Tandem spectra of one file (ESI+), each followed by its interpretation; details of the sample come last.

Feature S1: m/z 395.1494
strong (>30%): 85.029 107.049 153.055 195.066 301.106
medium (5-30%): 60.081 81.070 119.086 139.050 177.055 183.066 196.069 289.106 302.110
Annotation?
Ion C23H23O6+, likely [M+H]+ of C23H22O6; structure open. Class: Diarylheptanoids. Estimated probability 0.99. Observed at 4.9 min.
Ranked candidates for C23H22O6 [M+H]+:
- COc1cc(O)c(Cc2ccccc2O)c(O)c1C(=O)CCc1ccc(O)cc1 (0.47)
- none of these (0.53)
Annotated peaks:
- m/z 301.106 C17H17O5+ (loss of C6H6O)
- m/z 289.106 C16H17O5+
- m/z 195.066 C10H11O4+
- m/z 183.066 C9H11O4+
- m/z 177.055 C10H9O3+
- m/z 153.055 C8H9O3+
- m/z 119.086 C9H11+
- m/z 107.049 C7H7O+
- m/z 85.029 C4H5O2+
- m/z 81.070 C6H9+

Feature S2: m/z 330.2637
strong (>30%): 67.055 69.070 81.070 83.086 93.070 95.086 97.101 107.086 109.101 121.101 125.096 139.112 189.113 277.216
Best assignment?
Ion C18H36NO4+, likely [M+NH4]+ of C18H32O4; structure open. Estimated probability 0.93. Observed at 4.9 min.
Annotated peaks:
- m/z 277.216 C18H29O2+ (loss of 2 H2O + NH3)
- m/z 189.113 C9H17O4+
- m/z 139.112 C9H15O+
- m/z 125.096 C8H13O+
- m/z 121.101 C9H13+
- m/z 109.101 C8H13+
- m/z 107.086 C8H11+
- m/z 97.101 C7H13+
- m/z 95.086 C7H11+
- m/z 93.070 C7H9+
- m/z 83.086 C6H11+
- m/z 81.070 C6H9+
- m/z 69.070 C5H9+
- m/z 67.055 C5H7+

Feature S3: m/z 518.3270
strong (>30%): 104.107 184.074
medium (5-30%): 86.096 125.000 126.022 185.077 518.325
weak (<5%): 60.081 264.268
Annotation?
lysophosphatidylcholine; LPC 18:3; C26H48NO7P; [M+H]+. Observed at 5.0 min.
Annotated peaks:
- m/z 518.325 C26H49NO7P+ (precursor)
- m/z 264.268 C18H34N+
- m/z 184.074 C5H15NO4P+
- m/z 125.000 C2H6O4P+
- m/z 104.107 C5H14NO+
- m/z 86.096 C5H12N+
- m/z 60.081 C3H10N+

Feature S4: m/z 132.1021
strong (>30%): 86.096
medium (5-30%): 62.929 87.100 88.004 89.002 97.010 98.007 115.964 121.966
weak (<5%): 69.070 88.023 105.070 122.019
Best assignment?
Ion C6H14NO2+, likely [M+H]+ of C6H13NO2; structure open. Class: Carboxylic acids and derivatives. Estimated probability 0.98. Observed at 5.0 min.
Ranked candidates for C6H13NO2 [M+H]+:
- Leucine, CC(C)CC(N)C(=O)O (0.13)
- Isoleucine, CCC(C)C(N)C(=O)O (0.06)
- Norleucine, CCCCC(N)C(=O)O (0.04)
- none of these (0.77)
Annotated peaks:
- m/z 86.096 C5H12N+ (loss of CH2O2)

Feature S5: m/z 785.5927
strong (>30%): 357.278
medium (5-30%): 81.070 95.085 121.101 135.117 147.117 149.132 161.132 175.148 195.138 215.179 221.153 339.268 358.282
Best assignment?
Composition C48H81O8+; not identified further. Class: Steroids and steroid derivatives. Estimated probability 1.00. Observed at 5.0 min.
Ranked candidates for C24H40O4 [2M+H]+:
- Deoxycholic acid, CC(CCC(=O)O)C1CCC2C3CCC4CC(O)CCC4(C)C3CC(O)C12C (0.30)
- ChenoDeoxyCholic acid, CC(CCC(=O)O)C1CCC2C3C(O)CC4CC(O)CCC4(C)C3CCC12C (0.13)
- Hyodeoxycholic acid, CC(CCC(=O)O)C1CCC2C3CC(O)C4CC(O)CCC4(C)C3CCC12C (0.05)
- CC(CCC(=O)O)C1CCC2C3CCC4CC(O)CCC4(C)C3C(O)CC12C (0.04)
- 1beta,3alpha-Dihydroxy-5beta-cholan-24-oic Acid, CC(CCC(=O)O)C1CCC2C3CCC4CC(O)CC(O)C4(C)C3CCC12C (0.03)
- none of these (0.45)
Annotated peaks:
- m/z 357.278 C24H37O2+
- m/z 339.268 C24H35O+
- m/z 221.153 C14H21O2+
- m/z 215.179 C16H23+
- m/z 195.138 C12H19O2+
- m/z 175.148 C13H19+
- m/z 161.132 C12H17+
- m/z 149.132 C11H17+
- m/z 147.117 C11H15+
- m/z 135.117 C10H15+
- m/z 121.101 C9H13+
- m/z 95.085 C7H11+
- m/z 81.070 C6H9+

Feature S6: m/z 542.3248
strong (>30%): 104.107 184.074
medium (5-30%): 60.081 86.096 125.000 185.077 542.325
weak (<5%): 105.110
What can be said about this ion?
LPC 20:5, C28H48NO7P, [M+H]+; lysophosphatidylcholine by its class-specific fragments. Double-bond position and branching are not determined. Observed at 5.0 min.
Annotated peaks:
- m/z 542.325 C28H49NO7P+ (precursor)
- m/z 184.074 C5H15NO4P+
- m/z 125.000 C2H6O4P+
- m/z 104.107 C5H14NO+
- m/z 86.096 C5H12N+
- m/z 60.081 C3H10N+

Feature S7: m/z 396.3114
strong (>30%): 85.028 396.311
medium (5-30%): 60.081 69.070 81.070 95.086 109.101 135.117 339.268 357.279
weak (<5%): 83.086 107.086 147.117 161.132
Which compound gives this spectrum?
Composition C23H42NO4+; not identified further. Class: Fatty Acyls. Estimated probability 1.00. Observed at 5.0 min.
Annotated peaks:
- m/z 396.311 C23H42NO4+ (precursor)
- m/z 161.132 C12H17+
- m/z 147.117 C11H15+
- m/z 135.117 C10H15+
- m/z 109.101 C8H13+
- m/z 107.086 C8H11+
- m/z 95.086 C7H11+
- m/z 85.028 C4H5O2+
- m/z 83.086 C6H11+
- m/z 81.070 C6H9+
- m/z 69.070 C5H9+
- m/z 60.081 C3H10N+

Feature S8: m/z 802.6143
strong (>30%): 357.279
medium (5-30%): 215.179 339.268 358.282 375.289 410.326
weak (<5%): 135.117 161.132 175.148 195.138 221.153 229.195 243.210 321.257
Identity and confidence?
Composition C48H84NO8+; not identified further. This ion alone may not settle the call. Estimated probability 0.96. Observed at 5.0 min.
Annotated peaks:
- m/z 410.326 C24H44NO4+
- m/z 375.289 C24H39O3+
- m/z 357.279 C24H37O2+
- m/z 339.268 C24H35O+
- m/z 321.257 C24H33+
- m/z 221.153 C14H21O2+
- m/z 215.179 C16H23+
- m/z 195.138 C12H19O2+
- m/z 135.117 C10H15+

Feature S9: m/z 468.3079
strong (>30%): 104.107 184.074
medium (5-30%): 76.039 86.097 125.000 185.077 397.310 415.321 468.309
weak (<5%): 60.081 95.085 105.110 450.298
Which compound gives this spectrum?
lysophosphatidylcholine; LPC 14:0; C22H46NO7P; [M+H]+. Observed at 5.0 min.
Annotated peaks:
- m/z 468.309 C22H47NO7P+ (precursor)
- m/z 450.298 C22H45NO6P+ (loss of H2O)
- m/z 397.310 C20H46O5P+ (loss of C2HNO2)
- m/z 184.074 C5H15NO4P+
- m/z 125.000 C2H6O4P+
- m/z 104.107 C5H14NO+
- m/z 86.097 C5H12N+
- m/z 76.039 C2H6NO2+
- m/z 60.081 C3H10N+

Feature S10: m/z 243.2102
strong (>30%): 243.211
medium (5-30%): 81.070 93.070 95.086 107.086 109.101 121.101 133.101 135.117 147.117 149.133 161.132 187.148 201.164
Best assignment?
Composition C18H27+; not identified further. Estimated probability 1.00. Observed at 5.0 min.
Annotated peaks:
- m/z 243.211 C18H27+ (precursor)
- m/z 201.164 C15H21+ (loss of C3H6)
- m/z 187.148 C14H19+ (loss of C4H8)
- m/z 161.132 C12H17+ (loss of C6H10)
- m/z 149.133 C11H17+ (loss of C7H10)
- m/z 147.117 C11H15+ (loss of C7H12)
- m/z 135.117 C10H15+
- m/z 133.101 C10H13+
- m/z 121.101 C9H13+
- m/z 109.101 C8H13+
- m/z 107.086 C8H11+
- m/z 95.086 C7H11+
- m/z 93.070 C7H9+
- m/z 81.070 C6H9+

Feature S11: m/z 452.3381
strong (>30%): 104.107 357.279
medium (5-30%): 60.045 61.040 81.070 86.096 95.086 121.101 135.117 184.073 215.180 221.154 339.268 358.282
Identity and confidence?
Composition C26H46NO5+; not identified further. Class: Steroids and steroid derivatives. Estimated probability 0.99. Observed at 5.0 min.
Annotated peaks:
- m/z 357.279 C24H37O2+ (loss of C2H9NO3)
- m/z 339.268 C24H35O+
- m/z 221.154 C14H21O2+
- m/z 215.180 C16H23+
- m/z 135.117 C10H15+
- m/z 121.101 C9H13+
- m/z 95.086 C7H11+
- m/z 81.070 C6H9+

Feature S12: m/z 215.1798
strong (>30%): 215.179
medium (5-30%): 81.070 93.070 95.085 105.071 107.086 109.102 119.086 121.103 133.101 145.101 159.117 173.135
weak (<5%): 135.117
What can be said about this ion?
Composition C16H23+; not identified further. Estimated probability 1.00. Observed at 5.0 min.
Annotated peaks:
- m/z 215.179 C16H23+ (precursor)
- m/z 159.117 C12H15+ (loss of C4H8)
- m/z 145.101 C11H13+ (loss of C5H10)
- m/z 135.117 C10H15+ (loss of C6H8)
- m/z 133.101 C10H13+ (loss of C6H10)
- m/z 119.086 C9H11+ (loss of C7H12)
- m/z 107.086 C8H11+
- m/z 95.085 C7H11+
- m/z 93.070 C7H9+
- m/z 81.070 C6H9+

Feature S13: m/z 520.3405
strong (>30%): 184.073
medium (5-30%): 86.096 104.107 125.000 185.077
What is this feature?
lysophosphatidylcholine; LPC 18:2; C26H50NO7P; [M+H]+. Observed at 5.1 min.
Annotated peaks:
- m/z 184.073 C5H15NO4P+
- m/z 125.000 C2H6O4P+
- m/z 104.107 C5H14NO+
- m/z 86.096 C5H12N+

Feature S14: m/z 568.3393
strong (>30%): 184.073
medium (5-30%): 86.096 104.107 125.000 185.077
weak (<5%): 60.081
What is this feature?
lysophosphatidylcholine; LPC 22:6; C30H50NO7P; [M+H]+. Observed at 5.1 min.
Annotated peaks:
- m/z 184.073 C5H15NO4P+
- m/z 125.000 C2H6O4P+
- m/z 104.107 C5H14NO+
- m/z 86.096 C5H12N+
- m/z 60.081 C3H10N+

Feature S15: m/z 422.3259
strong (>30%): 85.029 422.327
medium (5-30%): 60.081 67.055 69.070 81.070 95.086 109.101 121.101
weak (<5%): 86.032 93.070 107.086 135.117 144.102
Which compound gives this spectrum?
Composition C25H44NO4+; not identified further. Class: Fatty Acyls. Estimated probability 1.00. Observed at 5.1 min.
Annotated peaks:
- m/z 422.327 C25H44NO4+ (precursor)
- m/z 144.102 C7H14NO2+
- m/z 135.117 C10H15+
- m/z 121.101 C9H13+
- m/z 109.101 C8H13+
- m/z 107.086 C8H11+
- m/z 95.086 C7H11+
- m/z 93.070 C7H9+
- m/z 85.029 C4H5O2+
- m/z 81.070 C6H9+
- m/z 69.070 C5H9+
- m/z 67.055 C5H7+
- m/z 60.081 C3H10N+

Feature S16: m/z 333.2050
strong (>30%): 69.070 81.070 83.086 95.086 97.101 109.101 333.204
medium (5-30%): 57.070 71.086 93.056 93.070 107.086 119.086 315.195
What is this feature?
Composition C20H29O4+; not identified further. Estimated probability 1.00. Observed at 5.1 min.
Annotated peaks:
- m/z 333.204 C20H29O4+ (precursor)
- m/z 315.195 C20H27O3+ (loss of H2O)
- m/z 119.086 C9H11+
- m/z 109.101 C8H13+
- m/z 107.086 C8H11+
- m/z 97.101 C7H13+
- m/z 95.086 C7H11+
- m/z 93.070 C7H9+
- m/z 83.086 C6H11+
- m/z 81.070 C6H9+
- m/z 71.086 C5H11+
- m/z 69.070 C5H9+
- m/z 57.070 C4H9+

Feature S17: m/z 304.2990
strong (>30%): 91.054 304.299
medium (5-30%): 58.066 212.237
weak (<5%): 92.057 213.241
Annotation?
Benzododecinium, CCCCCCCCCCCC[N+](C)(C)Cc1ccccc1 or a close isomer (C21H38N, [M]+). Class: Benzene and substituted derivatives. Estimated probability 0.96. Observed at 5.1 min.
Ranked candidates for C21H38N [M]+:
- Benzododecinium, CCCCCCCCCCCC[N+](C)(C)Cc1ccccc1 (0.96)
- none of these (0.04)
Annotated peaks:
- m/z 304.299 C21H38N+ (precursor)
- m/z 212.237 C14H30N+ (loss of C7H8)
- m/z 91.054 C7H7+
- m/z 58.066 C3H8N+

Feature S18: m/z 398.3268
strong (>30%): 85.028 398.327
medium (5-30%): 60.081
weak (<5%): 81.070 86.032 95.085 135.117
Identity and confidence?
[M+H]+ of CAR 16:1, C23H43NO4 (rule-based lipid annotation). Observed at 5.1 min.
Annotated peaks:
- m/z 398.327 C23H44NO4+ (precursor)
- m/z 85.028 C4H5O2+
- m/z 60.081 C3H10N+

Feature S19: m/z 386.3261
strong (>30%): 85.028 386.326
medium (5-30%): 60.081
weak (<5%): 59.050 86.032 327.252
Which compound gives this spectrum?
[M+H]+ of CAR 15:0, C22H43NO4 (rule-based lipid annotation). Observed at 5.1 min.
Annotated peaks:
- m/z 386.326 C22H44NO4+ (precursor)
- m/z 327.252 C19H35O4+ (loss of C3H9N)
- m/z 85.028 C4H5O2+
- m/z 60.081 C3H10N+

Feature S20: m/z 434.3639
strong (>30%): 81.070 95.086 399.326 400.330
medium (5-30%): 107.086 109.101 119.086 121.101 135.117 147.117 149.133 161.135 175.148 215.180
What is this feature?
Composition C27H48NO3+; not identified further. Class: Steroids and steroid derivatives. Estimated probability 1.00. Observed at 5.1 min.
Ranked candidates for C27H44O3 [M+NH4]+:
- 3-hydroxy-5-cholestenoic acid, CC(CCCC(C)C1CCC2C3CC=C4CC(O)CCC4(C)C3CCC12C)C(=O)O (0.30)
- none of these (0.70)
Annotated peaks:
- m/z 399.326 C27H43O2+ (loss of H2O + NH3)
- m/z 215.180 C16H23+
- m/z 175.148 C13H19+
- m/z 149.133 C11H17+
- m/z 147.117 C11H15+
- m/z 135.117 C10H15+
- m/z 121.101 C9H13+
- m/z 119.086 C9H11+
- m/z 109.101 C8H13+
- m/z 107.086 C8H11+
- m/z 95.086 C7H11+
- m/z 81.070 C6H9+

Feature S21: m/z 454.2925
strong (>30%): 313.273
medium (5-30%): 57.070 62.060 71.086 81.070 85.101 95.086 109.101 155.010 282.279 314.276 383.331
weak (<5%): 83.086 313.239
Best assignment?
LPE 16:0, C21H44NO7P, [M+H]+; lysophosphatidylethanolamine by its class-specific fragments. Observed at 5.2 min.
Annotated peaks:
- m/z 313.273 C19H37O3+
- m/z 313.239 C18H33O4+
- m/z 282.279 C18H36NO+
- m/z 155.010 C3H8O5P+
- m/z 109.101 C8H13+
- m/z 95.086 C7H11+
- m/z 85.101 C6H13+
- m/z 81.070 C6H9+
- m/z 71.086 C5H11+
- m/z 62.060 C2H8NO+
- m/z 57.070 C4H9+

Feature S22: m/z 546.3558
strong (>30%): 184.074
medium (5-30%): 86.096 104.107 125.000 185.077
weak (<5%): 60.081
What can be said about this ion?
Lipid: LPC 20:3 (C28H52NO7P, [M+H]+). The chain is known only by its carbons and double bonds. Observed at 5.2 min.
Annotated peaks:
- m/z 184.074 C5H15NO4P+
- m/z 125.000 C2H6O4P+
- m/z 104.107 C5H14NO+
- m/z 86.096 C5H12N+

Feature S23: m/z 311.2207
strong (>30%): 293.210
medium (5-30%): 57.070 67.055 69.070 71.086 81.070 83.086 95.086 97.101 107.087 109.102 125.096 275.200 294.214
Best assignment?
Ion C18H31O4+, likely [M+H]+ of C18H30O4; structure open. Estimated probability 0.71. Observed at 5.2 min.
Annotated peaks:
- m/z 293.210 C18H29O3+ (loss of H2O)
- m/z 275.200 C18H27O2+ (loss of 2 H2O)
- m/z 125.096 C8H13O+
- m/z 97.101 C7H13+
- m/z 95.086 C7H11+
- m/z 83.086 C6H11+
- m/z 81.070 C6H9+
- m/z 71.086 C5H11+
- m/z 69.070 C5H9+
- m/z 67.055 C5H7+
- m/z 57.070 C4H9+

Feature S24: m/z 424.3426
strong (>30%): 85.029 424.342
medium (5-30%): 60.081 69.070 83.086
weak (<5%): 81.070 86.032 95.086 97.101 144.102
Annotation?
Composition C25H46NO4+; not identified further. Class: Fatty Acyls. Estimated probability 1.00. Observed at 5.2 min.
Annotated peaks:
- m/z 424.342 C25H46NO4+ (precursor)
- m/z 97.101 C7H13+
- m/z 85.029 C4H5O2+
- m/z 83.086 C6H11+
- m/z 69.070 C5H9+
- m/z 60.081 C3H10N+

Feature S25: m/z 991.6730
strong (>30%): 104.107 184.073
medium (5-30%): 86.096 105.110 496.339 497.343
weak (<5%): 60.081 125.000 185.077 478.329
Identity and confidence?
Composition C48H101N2O14P2+; not identified further. Class: Glycerophospholipids. Estimated probability 0.98. Observed at 5.2 min.
Annotated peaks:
- m/z 184.073 C5H15NO4P+
- m/z 125.000 C2H6O4P+
- m/z 104.107 C5H14NO+
- m/z 86.096 C5H12N+
- m/z 60.081 C3H10N+

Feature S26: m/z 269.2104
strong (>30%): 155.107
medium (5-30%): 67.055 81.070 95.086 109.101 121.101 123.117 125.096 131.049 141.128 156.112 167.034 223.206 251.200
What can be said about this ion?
Composition C16H29O3+; not identified further. Estimated probability 0.99. Observed at 5.2 min.
Annotated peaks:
- m/z 251.200 C16H27O2+ (loss of H2O)
- m/z 223.206 C15H27O+ (loss of CH2O2)
- m/z 155.107 C9H15O2+
- m/z 141.128 C9H17O+
- m/z 125.096 C8H13O+
- m/z 123.117 C9H15+
- m/z 121.101 C9H13+
- m/z 109.101 C8H13+
- m/z 95.086 C7H11+
- m/z 81.070 C6H9+
- m/z 67.055 C5H7+

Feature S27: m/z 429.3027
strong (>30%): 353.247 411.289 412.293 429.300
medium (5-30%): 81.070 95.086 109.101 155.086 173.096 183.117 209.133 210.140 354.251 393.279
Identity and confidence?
Composition C27H41O4+; not identified further. Class: Steroids and steroid derivatives. Estimated probability 1.00. Observed at 5.2 min.
Annotated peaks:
- m/z 429.300 C27H41O4+ (precursor)
- m/z 411.289 C27H39O3+ (loss of H2O)
- m/z 393.279 C27H37O2+ (loss of 2 H2O)
- m/z 353.247 C24H33O2+ (loss of C3H8O2)
- m/z 210.140 C16H18+•
- m/z 209.133 C16H17+
- m/z 183.117 C14H15+
- m/z 173.096 C12H13O+
- m/z 155.086 C12H11+
- m/z 109.101 C8H13+
- m/z 95.086 C7H11+
- m/z 81.070 C6H9+

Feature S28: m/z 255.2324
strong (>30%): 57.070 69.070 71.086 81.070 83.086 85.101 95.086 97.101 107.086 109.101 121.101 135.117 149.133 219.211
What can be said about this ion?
Composition C16H31O2+; not identified further. Class: Fatty Acyls. Estimated probability 1.00. Observed at 5.2 min.
Annotated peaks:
- m/z 219.211 C16H27+ (loss of 2 H2O)
- m/z 135.117 C10H15+
- m/z 121.101 C9H13+
- m/z 109.101 C8H13+
- m/z 107.086 C8H11+
- m/z 97.101 C7H13+
- m/z 95.086 C7H11+
- m/z 85.101 C6H13+
- m/z 83.086 C6H11+
- m/z 81.070 C6H9+
- m/z 71.086 C5H11+
- m/z 69.070 C5H9+
- m/z 57.070 C4H9+

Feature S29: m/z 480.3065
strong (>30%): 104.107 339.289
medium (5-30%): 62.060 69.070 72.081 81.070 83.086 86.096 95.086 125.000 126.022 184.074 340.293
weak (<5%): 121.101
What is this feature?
Composition C23H47NO7P+; not identified further. Class: Glycerophospholipids. Estimated probability 1.00. Observed at 5.2 min.
Annotated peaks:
- m/z 339.289 C21H39O3+
- m/z 184.074 C5H15NO4P+
- m/z 125.000 C2H6O4P+
- m/z 121.101 C9H13+
- m/z 104.107 C5H14NO+
- m/z 95.086 C7H11+
- m/z 86.096 C5H12N+
- m/z 83.086 C6H11+
- m/z 81.070 C6H9+
- m/z 72.081 C4H10N+
- m/z 69.070 C5H9+
- m/z 62.060 C2H8NO+

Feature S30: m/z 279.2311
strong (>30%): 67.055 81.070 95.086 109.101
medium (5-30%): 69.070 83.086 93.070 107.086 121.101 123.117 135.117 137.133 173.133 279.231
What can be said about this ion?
Composition C18H31O2+; not identified further. Class: Fatty Acyls. Estimated probability 1.00. Observed at 5.2 min.
Annotated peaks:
- m/z 279.231 C18H31O2+ (precursor)
- m/z 137.133 C10H17+
- m/z 135.117 C10H15+
- m/z 123.117 C9H15+
- m/z 121.101 C9H13+
- m/z 109.101 C8H13+
- m/z 107.086 C8H11+
- m/z 95.086 C7H11+
- m/z 93.070 C7H9+
- m/z 83.086 C6H11+
- m/z 81.070 C6H9+
- m/z 69.070 C5H9+
- m/z 67.055 C5H7+

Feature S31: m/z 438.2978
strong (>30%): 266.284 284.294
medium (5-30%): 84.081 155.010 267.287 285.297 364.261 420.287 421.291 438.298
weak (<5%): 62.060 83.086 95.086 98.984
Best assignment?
C21H44NO6P, [M+H]+: LPE O-16:1 or an isomer (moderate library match). Compound class: ether lysophosphatidylethanolamine. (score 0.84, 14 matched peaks). Observed at 5.2 min.
Annotated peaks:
- m/z 438.298 C21H45NO6P+ (precursor)
- m/z 420.287 C21H43NO5P+ (loss of H2O)
- m/z 364.261 C18H39NO4P+ (loss of C3H6O2)
- m/z 284.294 C18H38NO+
- m/z 266.284 C18H36N+
- m/z 155.010 C3H8O5P+
- m/z 98.984 H4O4P+
- m/z 95.086 C7H11+
- m/z 84.081 C5H10N+
- m/z 83.086 C6H11+

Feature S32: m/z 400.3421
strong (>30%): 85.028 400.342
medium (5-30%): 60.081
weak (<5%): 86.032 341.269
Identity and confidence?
Composition C23H46NO4+; not identified further. Class: Fatty Acyls. Estimated probability 1.00. Observed at 5.3 min.
Annotated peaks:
- m/z 400.342 C23H46NO4+ (precursor)
- m/z 341.269 C20H37O4+ (loss of C3H9N)
- m/z 85.028 C4H5O2+
- m/z 60.081 C3H10N+

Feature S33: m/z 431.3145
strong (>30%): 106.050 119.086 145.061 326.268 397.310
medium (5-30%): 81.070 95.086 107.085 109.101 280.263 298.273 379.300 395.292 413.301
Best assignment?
Ion C22H43N2O6+, likely [M+H]+ of C22H42N2O6; structure open. Class: Carboxylic acids and derivatives. Estimated probability 1.00. Observed at 5.3 min.
Ranked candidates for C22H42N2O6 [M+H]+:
- N-3-hydroxy-13-methyl-hexadecanoyl glycyl-serine, CC(C)CCCCCCCCCCCC(O)CC(=O)NCC(=O)NC(CO)C(=O)O (0.17)
- CCCCCCCCCCCCCCC(O)CC(=O)NCC(=O)NC(CO)C(=O)O (in silico) (0.03)
- none of these (0.80)
Annotated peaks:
- m/z 413.301 C22H41N2O5+ (loss of H2O)
- m/z 395.292 C22H39N2O4+ (loss of 2 H2O)
- m/z 326.268 C19H36NO3+
- m/z 298.273 C18H36NO2+
- m/z 280.263 C18H34NO+
- m/z 145.061 C5H9N2O3+
- m/z 119.086 C9H11+
- m/z 109.101 C8H13+
- m/z 107.085 C8H11+
- m/z 106.050 C3H8NO3+
- m/z 95.086 C7H11+
- m/z 81.070 C6H9+

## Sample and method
Organism: Mus musculus
Instrument: Q-Exactive
Preparation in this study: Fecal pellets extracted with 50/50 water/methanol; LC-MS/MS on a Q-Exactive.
Medium: high-fat diet
Genotype: LDLR knockout
Cage: 9
Treatment: intermittent hypoxia (IHH)
Latitude and longitude as deposited: 32.84 N, 117.26 W
Dose: 4 weeks
Setting: In chamber
Time: collection 4
Material: feces
Extract: 50/50 water/methanol
Study: Mouse Fecal Metabolites
Tags: Mouse, Fecal, Feces
Repository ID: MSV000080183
